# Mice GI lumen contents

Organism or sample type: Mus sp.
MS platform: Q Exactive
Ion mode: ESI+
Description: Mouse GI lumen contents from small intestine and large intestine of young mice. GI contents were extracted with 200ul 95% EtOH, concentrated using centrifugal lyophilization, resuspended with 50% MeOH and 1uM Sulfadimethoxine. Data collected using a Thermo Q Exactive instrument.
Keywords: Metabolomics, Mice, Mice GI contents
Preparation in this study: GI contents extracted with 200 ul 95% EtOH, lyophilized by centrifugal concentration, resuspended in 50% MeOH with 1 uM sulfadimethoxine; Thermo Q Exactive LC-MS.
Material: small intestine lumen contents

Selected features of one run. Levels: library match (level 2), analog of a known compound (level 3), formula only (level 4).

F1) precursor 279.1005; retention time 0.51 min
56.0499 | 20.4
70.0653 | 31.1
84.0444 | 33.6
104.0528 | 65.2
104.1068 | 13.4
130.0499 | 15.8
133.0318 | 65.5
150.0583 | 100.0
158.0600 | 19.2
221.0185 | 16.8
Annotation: C10H18N2O5S, [M+H]+: gamma-Glutamylmethionine or an isomer (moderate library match). C(N)(CCC(O)=NC(CCSC)C(=O)O)C(=O)O. Belongs to Carboxylic acids and derivatives.
Peaks:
56.0499 C3H6N+
84.0444 C4H6NO+
104.0528 C4H10NS+
130.0499 C5H8NO3+
133.0318 C5H9O2S+
150.0583 C5H12NO2S+

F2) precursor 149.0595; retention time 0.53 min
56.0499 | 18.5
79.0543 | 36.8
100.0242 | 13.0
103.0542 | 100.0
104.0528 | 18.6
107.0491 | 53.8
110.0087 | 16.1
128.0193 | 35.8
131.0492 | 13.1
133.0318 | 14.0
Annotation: Likely formula C9H8O2 ([M+H]+, ion C9H9O2+). (p = 0.97).
Peaks:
79.0543 C6H7+ (loss of C3H2O2)
103.0542 C8H7+ (loss of CH2O2)
107.0491 C7H7O+ (loss of C2H2O)
131.0492 C9H7O+ (loss of H2O)

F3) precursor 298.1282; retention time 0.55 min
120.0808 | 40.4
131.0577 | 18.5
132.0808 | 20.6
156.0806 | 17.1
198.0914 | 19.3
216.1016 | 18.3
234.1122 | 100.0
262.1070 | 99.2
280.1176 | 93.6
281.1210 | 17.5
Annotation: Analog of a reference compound (O=CC(NC(Cc1ccccc1)C(=O)O)C(O)C(O)C(O)CO); mass difference -30.0106, -CH2O. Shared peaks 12, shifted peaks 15. That gives C14H19NO6 ([M+H]+). The formula is firmer than the structure.
Peaks:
120.0808 C8H10N+
132.0808 C9H10N+
156.0806 C11H10N+
198.0914 C13H12NO+
216.1016 C13H14NO2+ (loss of CH6O4)
234.1122 C13H16NO3+ (loss of CH2O2 + H2O)
262.1070 C14H16NO4+ (loss of 2 H2O)
280.1176 C14H18NO5+ (loss of H2O)

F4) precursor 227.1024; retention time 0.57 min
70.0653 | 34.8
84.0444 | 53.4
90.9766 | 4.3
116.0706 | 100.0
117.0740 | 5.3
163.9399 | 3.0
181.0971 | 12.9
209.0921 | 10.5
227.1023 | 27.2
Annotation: [M+H]+ of PyroGlu-Pro (C10H14N2O4); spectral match. O=C1CCC(C(=O)N2CCCC2C(=O)O)N1. Compound class: Organic acids and derivatives > Carboxylic acids and derivatives.
Peaks:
70.0653 C4H8N+ pyrrolinium (proline/pyrrolidine immonium)
84.0444 C4H6NO+ from *C1CCC(=O)N1
116.0706 C5H10NO2+
181.0971 C9H13N2O2+ (loss of CH2O2)
209.0921 C10H13N2O3+ (loss of H2O)
227.1023 precursor

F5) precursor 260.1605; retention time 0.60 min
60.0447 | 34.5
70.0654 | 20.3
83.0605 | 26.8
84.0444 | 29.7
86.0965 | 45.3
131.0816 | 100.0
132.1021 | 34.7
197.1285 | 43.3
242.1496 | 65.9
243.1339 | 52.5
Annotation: Likely formula C11H21N3O4 ([M+H]+, ion C11H22N3O4+). Class: Carboxylic acids and derivatives. (p = 0.98).
Peaks:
60.0447 C2H6NO+
70.0654 C4H8N+
83.0605 C4H7N2+
84.0444 C4H6NO+
86.0965 C5H12N+
131.0816 C5H11N2O2+
132.1021 C6H14NO2+
197.1285 C10H17N2O2+ (loss of CH5NO2)
242.1496 C11H20N3O3+ (loss of H2O)
243.1339 C11H19N2O4+ (loss of NH3)
